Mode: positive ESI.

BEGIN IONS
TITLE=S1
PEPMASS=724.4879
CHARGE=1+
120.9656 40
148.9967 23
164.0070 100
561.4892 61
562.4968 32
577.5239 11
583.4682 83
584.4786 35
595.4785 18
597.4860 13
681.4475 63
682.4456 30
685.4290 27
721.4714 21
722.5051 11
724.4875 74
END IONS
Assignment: Likely formula C38H72NO8P ([M+Na]+, ion C38H72NNaO8P+). Likely class: Glycerophospholipids. Confidence 0.96. Elutes at 12.7 min.
Assigned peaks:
  724.4875 C38H72NNaO8P+ precursor
  681.4475 C36H67NaO8P+ (loss of C2H5N)
  595.4785 C34H69NaO4P+
  583.4682 C36H64NaO4+
  561.4892 C36H65O4+
  164.0070 C2H8NNaO4P+
  148.9967 C2H7NaO4P+

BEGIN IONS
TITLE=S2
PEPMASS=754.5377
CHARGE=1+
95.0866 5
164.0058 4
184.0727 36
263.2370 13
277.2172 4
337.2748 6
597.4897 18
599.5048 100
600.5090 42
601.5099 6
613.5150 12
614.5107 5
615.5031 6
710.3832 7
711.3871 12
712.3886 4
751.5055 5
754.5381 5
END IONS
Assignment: Composition C42H77NO8P+; not identified further. Likely class: Glycerophospholipids. Confidence 0.98. Elutes at 13.1 min.
Assigned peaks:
  754.5381 C42H77NO8P+ precursor
  613.5150 C40H69O4+
  599.5048 C39H67O4+
  597.4897 C39H65O4+
  337.2748 C21H37O3+
  263.2370 C18H31O+
  184.0727 C5H15NO4P+

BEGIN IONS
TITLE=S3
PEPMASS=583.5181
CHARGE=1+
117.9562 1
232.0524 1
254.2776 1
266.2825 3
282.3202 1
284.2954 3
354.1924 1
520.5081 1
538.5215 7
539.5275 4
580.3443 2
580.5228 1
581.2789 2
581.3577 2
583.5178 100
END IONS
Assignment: Likely formula C36H68N2O2 ([M+Na]+, ion C36H68N2NaO2+). Likely class: Fatty Acyls. Another ion of the same compound would help confirm this. Confidence 0.91. Elutes at 11.3 min.
Assigned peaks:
  583.5178 C36H68N2NaO2+ precursor
  539.5275 C35H68N2Na+ (loss of CO2)
  284.2954 C18H38NO+
  266.2825 C18H36N+

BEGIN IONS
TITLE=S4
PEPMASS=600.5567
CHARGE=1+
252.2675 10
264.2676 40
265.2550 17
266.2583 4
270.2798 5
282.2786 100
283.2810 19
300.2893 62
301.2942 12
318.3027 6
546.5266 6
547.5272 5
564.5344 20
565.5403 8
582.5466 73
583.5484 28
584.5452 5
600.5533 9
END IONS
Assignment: Composition C36H74NO5+; not identified further. Confidence 1.00. Elutes at 11.2 min.
Assigned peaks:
  600.5533 C36H74NO5+ precursor
  582.5466 C36H72NO4+ (loss of H2O)
  564.5344 C36H70NO3+ (loss of 2 H2O)
  546.5266 C36H68NO2+ (loss of 3 H2O)
  300.2893 C18H38NO2+
  282.2786 C18H36NO+
  270.2798 C17H36NO+
  264.2676 C18H34N+
  252.2675 C17H34N+

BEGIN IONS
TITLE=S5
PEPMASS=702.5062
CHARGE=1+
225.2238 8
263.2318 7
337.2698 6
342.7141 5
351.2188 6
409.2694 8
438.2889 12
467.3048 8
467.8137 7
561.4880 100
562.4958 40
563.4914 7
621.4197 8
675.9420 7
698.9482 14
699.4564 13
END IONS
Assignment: Lipid: PE 33:2 (C38H72NO8P, [M+H]+). Elutes at 12.4 min.
Assigned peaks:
  562.4958 C32H69NO4P+
  561.4880 C36H65O4+
  438.2889 C25H43O4P+•
  409.2694 C20H42O6P+

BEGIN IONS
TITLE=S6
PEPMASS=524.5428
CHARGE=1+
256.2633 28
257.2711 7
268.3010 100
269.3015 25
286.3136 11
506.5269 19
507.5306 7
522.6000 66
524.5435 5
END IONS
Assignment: Likely formula C34H69NO2 ([M+H]+, ion C34H70NO2+). Confidence 0.99. Elutes at 12.3 min.
Chance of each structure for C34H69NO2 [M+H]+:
  N-[(2S,3R)-3-hydroxyoctadecan-2-yl]hexadecanamide, CCCCCCCCCCCCCCCC(=O)NC(C)C(O)CCCCCCCCCCCCCCC: 30%
  not listed: 70%
Assigned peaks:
  524.5435 C34H70NO2+ precursor
  506.5269 C34H68NO+ (loss of H2O)
  268.3010 C18H38N+
  256.2633 C16H34NO+

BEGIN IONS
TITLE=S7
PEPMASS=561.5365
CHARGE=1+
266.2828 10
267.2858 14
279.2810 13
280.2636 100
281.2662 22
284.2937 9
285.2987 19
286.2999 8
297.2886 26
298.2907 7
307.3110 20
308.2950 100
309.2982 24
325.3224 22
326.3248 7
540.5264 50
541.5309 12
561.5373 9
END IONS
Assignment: Likely formula C36H68N2O2 ([M+H]+, ion C36H69N2O2+). Likely class: Fatty Acyls. Confidence 0.93. Elutes at 11.3 min.
Chance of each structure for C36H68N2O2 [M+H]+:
  CCCCCCC=CCCCCCCCC(=O)NCCNC(=O)CCCCCCCC=CCCCCCCCC (in silico): 20%
  not listed: 80%
Assigned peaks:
  561.5373 C36H69N2O2+ precursor
  325.3224 C20H41N2O+
  308.2950 C20H38NO+
  307.3110 C20H39N2+
  297.2886 C18H37N2O+
  284.2937 C18H38NO+
  280.2636 C18H34NO+
  266.2828 C18H36N+

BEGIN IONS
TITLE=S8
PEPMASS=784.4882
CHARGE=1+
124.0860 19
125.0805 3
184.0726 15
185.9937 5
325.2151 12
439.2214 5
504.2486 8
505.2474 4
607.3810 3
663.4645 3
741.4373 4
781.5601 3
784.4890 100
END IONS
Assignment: Precursor ion composition C45H71NO8P+; no structure assigned. Elutes at 11.9 min.
Assigned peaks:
  784.4890 C45H71NO8P+ precursor
  741.4373 C42H64NO8P+•
  607.3810 C37H54NO4P+•
  504.2486 C27H39NO6P+
  439.2214 C23H36O6P+
  185.9937 C6H5NO4P+
  184.0726 C5H15NO4P+

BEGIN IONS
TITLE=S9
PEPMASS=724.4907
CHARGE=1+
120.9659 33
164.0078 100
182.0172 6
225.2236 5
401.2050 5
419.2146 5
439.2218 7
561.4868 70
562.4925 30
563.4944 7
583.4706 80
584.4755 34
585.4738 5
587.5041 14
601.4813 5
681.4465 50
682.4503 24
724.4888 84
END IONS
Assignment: Likely formula C38H72NO8P ([M+Na]+, ion C38H72NNaO8P+). Confidence 0.97. Elutes at 13.1 min.
Assigned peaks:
  724.4888 C38H72NNaO8P+ precursor
  681.4465 C36H67NaO8P+ (loss of C2H5N)
  601.4813 C36H66NaO5+
  439.2218 C21H37NaO6P+
  419.2146 C18H37NaO7P+
  401.2050 C18H35NaO6P+
  164.0078 C2H8NNaO4P+

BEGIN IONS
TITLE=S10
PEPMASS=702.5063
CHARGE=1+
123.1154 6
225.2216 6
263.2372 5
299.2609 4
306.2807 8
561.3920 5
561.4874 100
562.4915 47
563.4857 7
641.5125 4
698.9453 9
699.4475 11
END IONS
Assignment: Level 3: PE 33:2 | C38H72NO8P | [M+H]+. Sum composition; the individual chains are not resolved. Elutes at 12.1 min.
Assigned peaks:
  561.4874 C36H65O4+
  561.3920 C30H58O7P+
  263.2372 C18H31O+
  225.2216 C15H29O+

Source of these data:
Source given for the study: food metagenome
Instrument: maXis
Sample: method: C18 reverse phase, positive ESI, maXis Impact HD; material: food
Study: GFOP - Food - Plate1-26;28
Accession: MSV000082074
